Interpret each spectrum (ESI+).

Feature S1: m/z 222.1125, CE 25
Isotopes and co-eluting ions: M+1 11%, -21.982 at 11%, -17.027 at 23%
mz 78.8769 intens 10; mz 82.0651 intens 36 <C5H8N+>; mz 94.0653 intens 20 <C6H8N+>; mz 95.0491 intens 15 <C6H7O+>; mz 98.1213 intens 9; mz 110.0600 intens 66 <C6H8NO+>; mz 113.0597 intens 20 <C6H9O2+>; mz 133.1660 intens 10; mz 138.0548 intens 100 <C7H8NO2+ (C5H8O lost)>; mz 148.1119 intens 51 <C10H14N+ (C2H2O3 lost)>; mz 176.1070 intens 15 <C11H14NO+ (CH2O2 lost)>; mz 194.1175 intens 78 <C11H16NO2+ (CO lost)>; mz 202.0777 intens 35; mz 222.1126 intens 18 <C12H16NO3+ (precursor)>
Annotation?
C12H16NO3+; most likely C12H15NO3 as [M+H]+. No structure assigned. tR 30 s.
Chance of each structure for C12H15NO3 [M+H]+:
- CCC(C)C1C(=O)OCc2ccc(C=O)n21, p=0.24
- Cc1ccc(C=O)n1C1C(=O)OC(C)C1C (in silico), p=0.03
- not listed, p=0.73

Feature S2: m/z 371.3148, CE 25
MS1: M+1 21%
mz 71.0855 intens 12 <C5H11+>; mz 83.0492 intens 3 <C5H7O+>; mz 101.0596 intens 33 <C5H9O2+>; mz 111.0439 intens 58 <C6H7O2+>; mz 112.0474 intens 2; mz 129.0544 intens 100 <C6H9O3+>; mz 130.0580 intens 4; mz 147.0649 intens 72 <C6H11O4+>; mz 148.0684 intens 3; mz 241.1797 intens 3 <C14H25O3+>; mz 259.1904 intens 5 <C14H27O4+>
What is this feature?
Di(2-ethylhexyl) adipate, C22H42O4, [M+H]+, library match (level 2). SMILES CCCCC(CC)COC(=O)CCCCC(=O)OCC(CC)CCCC. (Lipids and lipid-like molecules > Fatty Acyls). tR 41 s.

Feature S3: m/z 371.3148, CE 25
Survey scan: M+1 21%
mz 71.0855 intens 12 <C5H11+>; mz 83.0492 intens 4 <C5H7O+>; mz 101.0596 intens 39 <C5H9O2+>; mz 102.0630 intens 4; mz 111.0440 intens 63 <C6H7O2+>; mz 112.0474 intens 8; mz 129.0545 intens 100 <C6H9O3+>; mz 130.0579 intens 15; mz 147.0650 intens 68 <C6H11O4+>; mz 148.0684 intens 11; mz 241.1798 intens 2 <C14H25O3+>; mz 259.1906 intens 4 <C14H27O4+>
Best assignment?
C22H42O4, seen as [M+H]+. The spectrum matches Di(2-ethylhexyl) adipate, CCCCC(CC)COC(=O)CCCCC(=O)OCC(CC)CCCC (MSI level 2). Compound class: Lipids and lipid-like molecules / Fatty Acyls. tR 42 s.

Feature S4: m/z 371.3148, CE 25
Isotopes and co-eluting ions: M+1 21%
mz 71.0855 intens 16 <C5H11+>; mz 72.0889 intens 5; mz 83.0492 intens 4 <C5H7O+>; mz 101.0596 intens 46 <C5H9O2+>; mz 102.0630 intens 15; mz 111.0440 intens 61 <C6H7O2+>; mz 112.0474 intens 27; mz 129.0546 intens 100 <C6H9O3+>; mz 130.0579 intens 43; mz 147.0650 intens 88 <C6H11O4+>; mz 148.0684 intens 36; mz 149.0697 intens 7; mz 242.1833 intens 3; mz 259.1901 intens 2 <C14H27O4+>; mz 260.1939 intens 3
Best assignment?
Level 3: C22H42O4 | [M+H]+ | Di(2-ethylhexyl) adipate or isomer | C(C)C(CCCC)COC(=O)CCCCC(=O)OCC(CC)CCCC. tR 42 s.

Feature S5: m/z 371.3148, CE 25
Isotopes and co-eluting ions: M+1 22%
mz 71.0855 intens 13 <C5H11+>; mz 83.0491 intens 4 <C5H7O+>; mz 101.0596 intens 40 <C5H9O2+>; mz 102.0630 intens 4; mz 111.0439 intens 61 <C6H7O2+>; mz 112.0473 intens 9; mz 129.0544 intens 100 <C6H9O3+>; mz 130.0579 intens 15; mz 147.0650 intens 65 <C6H11O4+>; mz 148.0684 intens 11; mz 241.1799 intens 3 <C14H25O3+>; mz 259.1904 intens 4 <C14H27O4+>
What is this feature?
Level 2: Di(2-ethylhexyl) adipate | C22H42O4 | [M+H]+ | CCCCC(CC)COC(=O)CCCCC(=O)OCC(CC)CCCC. tR 51 s.

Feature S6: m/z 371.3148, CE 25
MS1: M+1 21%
mz 71.0855 intens 16 <C5H11+>; mz 72.0888 intens 4; mz 83.0492 intens 4 <C5H7O+>; mz 101.0596 intens 40 <C5H9O2+>; mz 102.0630 intens 15; mz 111.0440 intens 59 <C6H7O2+>; mz 112.0473 intens 24; mz 129.0545 intens 100 <C6H9O3+>; mz 130.0579 intens 42; mz 131.0609 intens 2; mz 147.0650 intens 80 <C6H11O4+>; mz 148.0684 intens 38; mz 149.0696 intens 6; mz 242.1828 intens 2; mz 260.1941 intens 4
Best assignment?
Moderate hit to Di(2-ethylhexyl) adipate, CCCCC(CC)COC(=O)CCCCC(=O)OCC(CC)CCCC; C22H42O4 as [M+H]+. The formula is firmer than the structure. tR 51 s.

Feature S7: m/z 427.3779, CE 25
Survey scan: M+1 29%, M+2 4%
mz 71.0856 intens 41 <C5H11+>; mz 77.9264 intens 5; mz 83.0493 intens 5 <C5H7O+>; mz 85.1012 intens 62 <C6H13+>; mz 101.0596 intens 43 <C5H9O2+>; mz 111.0440 intens 83 <C6H7O2+>; mz 118.0037 intens 4; mz 129.0545 intens 100 <C6H9O3+>; mz 130.0580 intens 6; mz 147.0650 intens 69 <C6H11O4+>; mz 149.0448 intens 30; mz 150.0439 intens 7; mz 150.9323 intens 8; mz 150.9390 intens 7; mz 167.0554 intens 51; mz 168.0551 intens 8; mz 169.0520 intens 5; mz 202.0777 intens 14; mz 269.2112 intens 71 <C16H29O3+>; mz 270.2144 intens 9; mz 287.2215 intens 12 <C16H31O4+>; mz 427.3782 intens 10 <C26H51O4+ (precursor)>
Annotation?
C26H51O4+; most likely C26H50O4 as [M+H]+. No structure assigned. Class: Fatty Acyls. tR 51 s.
Chance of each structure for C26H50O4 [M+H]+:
- bis(8-methylnonyl) hexanedioate, CC(C)CCCCCCCOC(=O)CCCCC(=O)OCCCCCCCC(C)C, p=0.21
- didecyl hexanedioate, CCCCCCCCCCOC(=O)CCCCC(=O)OCCCCCCCCCC, p=0.05
- CC(C)CCCC(C)CCOC(=O)CCCCC(=O)OCCC(C)CCCC(C)C (in silico), p=0.04
- bis(5-methyl-2-propan-2-ylhexyl) hexanedioate, CC(C)CCC(COC(=O)CCCCC(=O)OCC(CCC(C)C)C(C)C)C(C)C, p=0.04
- bis(2-ethyloctyl) hexanedioate, CCCCCCC(CC)COC(=O)CCCCC(=O)OCC(CC)CCCCCC, p=0.04
- not listed, p=0.62

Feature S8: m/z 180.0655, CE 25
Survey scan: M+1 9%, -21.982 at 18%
mz 55.9649 intens 4; mz 68.0496 intens 7 <C4H6N+>; mz 69.0447 intens 4; mz 79.0542 intens 8 <C6H7+>; mz 80.0495 intens 9 <C5H6N+>; mz 94.0652 intens 8 <C6H8N+ (C3H2O3 lost)>; mz 95.0604 intens 17; mz 106.0650 intens 26 <C7H8N+ (C2H2O3 lost)>; mz 108.0443 intens 100 <C6H6NO+ (C3H4O2 lost)>; mz 110.0710 intens 6; mz 111.9684 intens 12; mz 117.9795 intens 10; mz 120.0555 intens 8; mz 134.0600 intens 43 <C8H8NO+ (CH2O2 lost)>; mz 137.0254 intens 4; mz 137.0821 intens 60; mz 138.0855 intens 11; mz 150.9334 intens 5; mz 150.9541 intens 4; mz 152.0705 intens 75 <C8H10NO2+ (CO lost)>; mz 162.0918 intens 5; mz 180.0654 intens 25 <C9H10NO3+ (precursor)>
Best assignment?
The ion is C9H10NO3+. tR 59 s.
Chance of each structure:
- 2-[2-formyl-5-(hydroxymethyl)pyrrol-1-yl]propanoic acid, CC(C(=O)O)n1c(C=O)ccc1CO as [M+H-H2O]+ (in silico), p=0.13
- CC1C(=O)OCc2ccc(C=O)n21 as [M+H]+, p=0.11
- not listed, p=0.76

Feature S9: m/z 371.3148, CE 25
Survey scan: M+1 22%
mz 71.0855 intens 14 <C5H11+>; mz 72.0889 intens 5; mz 83.0492 intens 4 <C5H7O+>; mz 101.0596 intens 38 <C5H9O2+>; mz 102.0630 intens 14; mz 103.0639 intens 2; mz 111.0440 intens 60 <C6H7O2+>; mz 112.0473 intens 22; mz 129.0545 intens 100 <C6H9O3+>; mz 130.0579 intens 42; mz 147.0650 intens 78 <C6H11O4+>; mz 148.0684 intens 38; mz 149.0697 intens 7; mz 242.1830 intens 3; mz 259.1903 intens 2 <C14H27O4+>; mz 260.1940 intens 4
What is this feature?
Level 3: C22H42O4 | [M+H]+ | Di(2-ethylhexyl) adipate or isomer | CCCCC(CC)COC(=O)CCCCC(=O)OCC(CC)CCCC. tR 60 s.

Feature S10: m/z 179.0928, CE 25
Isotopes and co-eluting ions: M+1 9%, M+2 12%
mz 68.0496 intens 5 <C4H6N+>; mz 69.0449 intens 4; mz 86.9924 intens 3; mz 95.0603 intens 32 <C5H7N2+ (C3H4N2O lost)>; mz 106.0650 intens 5 <C7H8N+ (CH3N3O lost)>; mz 108.0443 intens 21 <C6H6NO+ (C2H5N3 lost)>; mz 108.0479 intens 3; mz 110.0713 intens 5 <C5H8N3+ (C3H3NO lost)>; mz 113.9636 intens 11; mz 116.9716 intens 7; mz 117.9795 intens 7; mz 120.0556 intens 9 <C6H6N3+ (C2H5NO lost)>; mz 127.0683 intens 3; mz 131.9743 intens 8; mz 132.9586 intens 5; mz 134.0599 intens 9; mz 137.0821 intens 100 <C6H9N4+ (C2H2O lost)>; mz 152.0705 intens 13; mz 155.9749 intens 5; mz 179.0926 intens 18 <C8H11N4O+ (precursor)>
Best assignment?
The ion is C8H11N4O+. tR 61 s.

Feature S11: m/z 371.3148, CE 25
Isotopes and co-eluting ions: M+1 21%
mz 71.0855 intens 13 <C5H11+>; mz 83.0491 intens 4 <C5H7O+>; mz 101.0595 intens 41 <C5H9O2+>; mz 102.0629 intens 4; mz 111.0439 intens 61 <C6H7O2+>; mz 112.0473 intens 9; mz 129.0544 intens 100 <C6H9O3+>; mz 130.0578 intens 15; mz 147.0649 intens 79 <C6H11O4+>; mz 148.0683 intens 12; mz 241.1796 intens 2 <C14H25O3+>; mz 259.1903 intens 3 <C14H27O4+>
Identity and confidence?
[M+H]+ of Di(2-ethylhexyl) adipate (C22H42O4); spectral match. CCCCC(CC)COC(=O)CCCCC(=O)OCC(CC)CCCC Isomers are not excluded. tR 68 s.

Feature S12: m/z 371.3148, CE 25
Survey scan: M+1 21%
mz 71.0855 intens 14 <C5H11+>; mz 72.0889 intens 5; mz 83.0491 intens 4 <C5H7O+>; mz 101.0596 intens 41 <C5H9O2+>; mz 102.0630 intens 14; mz 111.0440 intens 58 <C6H7O2+>; mz 112.0473 intens 23; mz 129.0545 intens 100 <C6H9O3+>; mz 130.0579 intens 42; mz 131.0595 intens 2; mz 147.0650 intens 87 <C6H11O4+>; mz 148.0684 intens 39; mz 149.0697 intens 7; mz 242.1835 intens 3; mz 259.1909 intens 2 <C14H27O4+>; mz 260.1938 intens 5
Which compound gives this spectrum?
C22H42O4, [M+H]+: Di(2-ethylhexyl) adipate or an isomer (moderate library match). CCCCC(CC)COC(=O)CCCCC(=O)OCC(CC)CCCC. Compound class: Lipids and lipid-like molecules / Fatty Acyls. tR 68 s.

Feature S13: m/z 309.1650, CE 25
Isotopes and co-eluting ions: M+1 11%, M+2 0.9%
mz 81.0336 intens 8 <C5H5O+>; mz 82.0653 intens 6 <C5H8N+>; mz 84.0809 intens 62 <C5H10N+>; mz 85.0842 intens 5; mz 96.0445 intens 6 <C5H6NO+>; mz 110.0601 intens 15 <C6H8NO+>; mz 111.0441 intens 5 <C6H7O2+>; mz 128.0706 intens 90 <C6H10NO2+>; mz 129.0740 intens 13; mz 130.0863 intens 44 <C6H12NO2+>; mz 131.0896 intens 5; mz 147.1127 intens 10 <C6H15N2O2+>; mz 180.1019 intens 5 <C10H14NO2+>; mz 225.1233 intens 100 <C11H17N2O3+ (CH8O4 lost)>; mz 226.1267 intens 31; mz 255.1338 intens 9 <C12H19N2O4+ (3 H2O lost)>; mz 258.9635 intens 4; mz 273.1444 intens 68 <C12H21N2O5+ (2 H2O lost)>; mz 274.1477 intens 27; mz 291.1549 intens 36 <C12H23N2O6+ (H2O lost)>; mz 292.1581 intens 14; mz 309.1655 intens 81 <C12H25N2O7+ (precursor)>
Best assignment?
Neutral formula C12H24N2O7 ([M+H]+); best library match fructosyl-lysine, SMILES NC(CCCCNCC(=O)C(O)C(O)C(O)CO)C(=O)O. tR 89 s.

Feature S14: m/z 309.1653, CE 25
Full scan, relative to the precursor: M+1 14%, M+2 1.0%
mz 81.0336 intens 7 <C5H5O+>; mz 82.0652 intens 5 <C5H8N+>; mz 84.0808 intens 41 <C5H10N+>; mz 96.0444 intens 5 <C5H6NO+>; mz 110.0601 intens 13 <C6H8NO+>; mz 111.0441 intens 3 <C6H7O2+>; mz 128.0705 intens 79 <C6H10NO2+>; mz 129.0740 intens 4; mz 130.0862 intens 36 <C6H12NO2+>; mz 144.0654 intens 3 <C6H10NO3+>; mz 147.1126 intens 10 <C6H15N2O2+>; mz 164.1070 intens 3 <C10H14NO+>; mz 180.1018 intens 3 <C10H14NO2+>; mz 194.1175 intens 3 <C11H16NO2+>; mz 225.1232 intens 100 <C11H17N2O3+ (CH8O4 lost)>; mz 226.1266 intens 10; mz 255.1338 intens 10 <C12H19N2O4+ (3 H2O lost)>; mz 273.1443 intens 73 <C12H21N2O5+ (2 H2O lost)>; mz 274.1477 intens 8; mz 291.1549 intens 37 <C12H23N2O6+ (H2O lost)>; mz 292.1583 intens 4; mz 309.1653 intens 91 <C12H25N2O7+ (precursor)>
Best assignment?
C12H24N2O7, seen as [M+H]+. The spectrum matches fructosyl-lysine, NC(CCCCNCC(=O)C(O)C(O)C(O)CO)C(=O)O (MSI level 2). Belongs to Carboxylic acids and derivatives. tR 100 s.

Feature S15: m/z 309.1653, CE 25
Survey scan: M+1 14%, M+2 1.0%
mz 81.0336 intens 10 <C5H5O+>; mz 82.0653 intens 7 <C5H8N+>; mz 84.0809 intens 65 <C5H10N+>; mz 85.0843 intens 7; mz 96.0445 intens 7 <C5H6NO+>; mz 110.0601 intens 15 <C6H8NO+>; mz 111.0442 intens 4 <C6H7O2+>; mz 128.0706 intens 92 <C6H10NO2+>; mz 129.0740 intens 13; mz 130.0863 intens 42 <C6H12NO2+>; mz 131.0897 intens 7; mz 147.1127 intens 10 <C6H15N2O2+>; mz 164.1070 intens 4 <C10H14NO+>; mz 180.1018 intens 5 <C10H14NO2+>; mz 225.1233 intens 100 <C11H17N2O3+ (CH8O4 lost)>; mz 226.1266 intens 34; mz 255.1339 intens 9 <C12H19N2O4+ (3 H2O lost)>; mz 273.1444 intens 69 <C12H21N2O5+ (2 H2O lost)>; mz 274.1477 intens 27; mz 291.1550 intens 34 <C12H23N2O6+ (H2O lost)>; mz 292.1582 intens 14; mz 309.1654 intens 79 <C12H25N2O7+ (precursor)>
Annotation?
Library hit: fructosyl-lysine; C12H24N2O7; [M+H]+; NC(CCCCNCC(=O)C(O)C(O)C(O)CO)C(=O)O. tR 100 s.

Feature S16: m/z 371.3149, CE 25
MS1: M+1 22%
mz 71.0855 intens 11 <C5H11+>; mz 83.0492 intens 2 <C5H7O+>; mz 101.0596 intens 33 <C5H9O2+>; mz 111.0439 intens 58 <C6H7O2+>; mz 129.0545 intens 100 <C6H9O3+>; mz 130.0579 intens 3; mz 147.0649 intens 75 <C6H11O4+>; mz 148.0685 intens 3; mz 241.1798 intens 4 <C14H25O3+>; mz 259.1904 intens 6 <C14H27O4+>
What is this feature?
Level 2: Di(2-ethylhexyl) adipate | C22H42O4 | [M+H]+ | CCCCC(CC)COC(=O)CCCCC(=O)OCC(CC)CCCC. tR 101 s.

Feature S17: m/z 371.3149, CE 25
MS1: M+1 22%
mz 71.0855 intens 14 <C5H11+>; mz 83.0492 intens 4 <C5H7O+>; mz 101.0596 intens 39 <C5H9O2+>; mz 102.0630 intens 4; mz 111.0439 intens 63 <C6H7O2+>; mz 112.0473 intens 8; mz 129.0544 intens 100 <C6H9O3+>; mz 130.0579 intens 15; mz 147.0650 intens 70 <C6H11O4+>; mz 148.0685 intens 10; mz 241.1797 intens 3 <C14H25O3+>; mz 259.1905 intens 3 <C14H27O4+>
Best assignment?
[M+H]+, C22H42O4, C(OC(=O)CCCCC(=O)OCC(CC)CCCC)C(CC)CCCC, Di(2-ethylhexyl) adipate [level 2] Isomers are not excluded. tR 102 s.

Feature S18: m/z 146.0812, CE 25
mz 57.0574 intens 8; mz 60.0808 intens 33 <C3H10N+ (C3H2O3 lost)>; mz 69.0335 intens 2; mz 70.0652 intens 2; mz 72.0808 intens 3; mz 84.0808 intens 18 <C5H10N+ (CH2O3 lost)>; mz 86.9927 intens 6; mz 87.0440 intens 100 <C4H7O2+ (C2H5NO lost)>; mz 97.0285 intens 3; mz 100.0243 intens 11; mz 105.0033 intens 13; mz 110.0088 intens 3; mz 118.0348 intens 2; mz 128.0192 intens 27; mz 130.0862 intens 4
Best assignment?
The ion is C6H12NO3+. Possibly formed in the source. tR 103 s.

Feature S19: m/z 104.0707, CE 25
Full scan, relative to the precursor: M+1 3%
mz 60.0444 intens 100 <C2H6NO+ (C2H4O lost)>; mz 88.0393 intens 17 <C3H6NO2+ (CH4 lost)>; mz 88.0475 intens 5
What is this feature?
The ion is C4H10NO2+. tR 107 s.

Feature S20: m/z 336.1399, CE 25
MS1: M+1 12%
mz 84.0444 intens 20 <C4H6NO+>; mz 87.0553 intens 4 <C3H7N2O+>; mz 126.0549 intens 100 <C6H8NO2+>; mz 127.0582 intens 15; mz 133.0607 intens 58 <C4H9N2O3+>; mz 134.0641 intens 5; mz 138.0549 intens 8 <C7H8NO2+>; mz 144.0656 intens 3 <C6H10NO3+>; mz 168.0656 intens 3 <C8H10NO3+>; mz 186.0762 intens 4 <C8H12NO4+>; mz 202.0777 intens 3; mz 204.0866 intens 31 <C8H14NO5+ HexNAc oxonium>; mz 205.0902 intens 6; mz 253.1183 intens 3; mz 319.1501 intens 3; mz 336.1397 intens 3 <C12H22N3O8+ (precursor)>
Identity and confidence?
C12H21N3O8, seen as [M+H]+. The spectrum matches Aspartylglycosamine, CC(=O)NC1C(NC(=O)CC(N)C(=O)O)OC(CO)C(O)C1O (MSI level 2). tR 107 s.

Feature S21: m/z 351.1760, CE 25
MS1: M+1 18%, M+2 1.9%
mz 84.0809 intens 5 <C5H10N+>; mz 110.0601 intens 7 <C6H8NO+>; mz 128.0706 intens 42 <C6H10NO2+>; mz 129.1022 intens 3; mz 130.0863 intens 3; mz 170.0812 intens 6 <C8H12NO3+>; mz 179.1177 intens 3; mz 189.1233 intens 8 <C8H17N2O3+>; mz 192.1019 intens 3; mz 221.1283 intens 2; mz 225.1232 intens 5 <C11H17N2O3+>; mz 230.0510 intens 3; mz 237.1233 intens 2; mz 267.1338 intens 100 <C13H19N2O4+ (CH8O4 lost)>; mz 268.1373 intens 10; mz 279.1340 intens 8 <C14H19N2O4+ (H8O4 lost)>; mz 297.1443 intens 18 <C14H21N2O5+ (3 H2O lost)>; mz 315.1548 intens 20 <C14H23N2O6+ (2 H2O lost)>; mz 316.1585 intens 2; mz 333.1653 intens 41 <C14H25N2O7+ (H2O lost)>; mz 334.1688 intens 5; mz 351.1761 intens 42 <C14H27N2O8+ (precursor)>
What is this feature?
C14H27N2O8+; most likely C14H26N2O8 as [M+H]+. No structure assigned. tR 110 s.

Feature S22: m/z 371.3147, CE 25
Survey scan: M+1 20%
mz 71.0855 intens 14 <C5H11+>; mz 83.0491 intens 3 <C5H7O+>; mz 101.0596 intens 39 <C5H9O2+>; mz 102.0630 intens 4; mz 111.0439 intens 60 <C6H7O2+>; mz 112.0474 intens 8; mz 129.0544 intens 100 <C6H9O3+>; mz 130.0579 intens 14; mz 147.0649 intens 81 <C6H11O4+>; mz 148.0684 intens 12; mz 241.1798 intens 3 <C14H25O3+>; mz 259.1904 intens 4 <C14H27O4+>; mz 260.1939 intens 2
Annotation?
C22H42O4, seen as [M+H]+. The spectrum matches Di(2-ethylhexyl) adipate, CCCCC(CC)COC(=O)CCCCC(=O)OCC(CC)CCCC (MSI level 2). tR 112 s.

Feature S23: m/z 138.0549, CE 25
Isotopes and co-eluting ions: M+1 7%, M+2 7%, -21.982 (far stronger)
mz 68.0495 intens 5 <C4H6N+ (C3H2O2 lost)>; mz 69.0336 intens 19 <C4H5O+ (C3H3NO lost)>; mz 82.0651 intens 9 <C5H8N+ (C2O2 lost)>; mz 91.0542 intens 3; mz 93.0448 intens 12; mz 93.0699 intens 4; mz 95.0491 intens 2; mz 95.0604 intens 6; mz 96.0444 intens 100 <C5H6NO+ (C2H2O lost)>; mz 97.0284 intens 6 <C5H5O2+ (C2H3N lost)>; mz 103.0542 intens 4; mz 110.0601 intens 6 <C6H8NO+ (CO lost)>; mz 120.0443 intens 2; mz 121.0395 intens 29; mz 121.0647 intens 32; mz 138.0549 intens 94 <C7H8NO2+ (precursor)>
What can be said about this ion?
The ion is C7H8NO2+. Possibly formed in the source. tR 120 s.

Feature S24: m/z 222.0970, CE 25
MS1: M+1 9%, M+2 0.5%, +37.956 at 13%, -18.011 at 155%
mz 60.0445 intens 5 <C2H6NO+>; mz 84.0445 intens 25 <C4H6NO+>; mz 96.0444 intens 10 <C5H6NO+>; mz 97.0284 intens 5 <C5H5O2+>; mz 98.0601 intens 11 <C5H8NO+>; mz 109.0285 intens 5 <C6H5O2+>; mz 110.0601 intens 4; mz 126.0549 intens 55 <C6H8NO2+ (C2H8O4 lost)>; mz 127.0390 intens 3 <C6H7O3+ (C2H9NO3 lost)>; mz 127.0583 intens 7; mz 138.0549 intens 100 <C7H8NO2+ (CH8O4 lost)>; mz 139.0583 intens 19; mz 144.0654 intens 38 <C6H10NO3+ (C2H6O3 lost)>; mz 145.0689 intens 5; mz 168.0655 intens 17 <C8H10NO3+ (3 H2O lost)>; mz 169.0690 intens 4; mz 186.0760 intens 18 <C8H12NO4+ (2 H2O lost)>; mz 187.0794 intens 4; mz 188.0917 intens 5; mz 204.0867 intens 18 <C8H14NO5+ (H2O lost)>; mz 205.0901 intens 4; mz 206.1022 intens 10
Which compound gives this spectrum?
N-acetylglucosamine, C8H15NO6, [M+H]+, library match (level 2). SMILES CC(=O)NC1C(O)OC(CO)C(O)C1O Could also be N-Acetyl-D-Mannosamine (CC(=O)NC(C=O)C(O)C(O)C(O)CO). Class: Organic oxygen compounds > Organooxygen compounds. tR 120 s.

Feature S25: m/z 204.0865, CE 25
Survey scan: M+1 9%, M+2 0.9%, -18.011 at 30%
mz 60.0445 intens 2; mz 60.0809 intens 3; mz 81.0336 intens 3; mz 84.0445 intens 17 <C4H6NO+>; mz 85.0285 intens 29 <C4H5O2+>; mz 96.0445 intens 15 <C5H6NO+>; mz 97.0285 intens 5 <C5H5O2+>; mz 98.0601 intens 11 <C5H8NO+>; mz 109.0285 intens 5 <C6H5O2+ (C2H9NO3 lost)>; mz 126.0550 intens 39 <C6H8NO2+ (C2H6O3 lost)>; mz 127.0390 intens 3; mz 127.0583 intens 5; mz 138.0548 intens 100 <C7H8NO2+ (CH6O3 lost)>; mz 139.0583 intens 16; mz 144.0654 intens 33 <C6H10NO3+ (C2H4O2 lost)>; mz 145.0494 intens 4 <C6H9O4+ (C2H5NO lost)>; mz 145.0688 intens 4; mz 168.0655 intens 12 <C8H10NO3+ (2 H2O lost)>; mz 169.0689 intens 2; mz 186.0760 intens 10 <C8H12NO4+ (H2O lost)>; mz 204.0867 intens 6 <C8H14NO5+ (precursor)>
Best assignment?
The ion is C8H14NO5+. Class: Organooxygen compounds. tR 120 s.

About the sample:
Source: Homo sapiens
Mass spectrometer: Thermo Fisher Scientific Orbitrap Fusion
Material: infant stool
Clinical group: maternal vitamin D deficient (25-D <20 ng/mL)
Extract: methanol
Sample metadata: chromatography: Reversed phase; Phenomenex Luna C18 (100 mm x 1 mm, 3-micron, 100 angstrom Pore); sample source: Infant Stool MS Ionization; vitamin d status: Low
Project: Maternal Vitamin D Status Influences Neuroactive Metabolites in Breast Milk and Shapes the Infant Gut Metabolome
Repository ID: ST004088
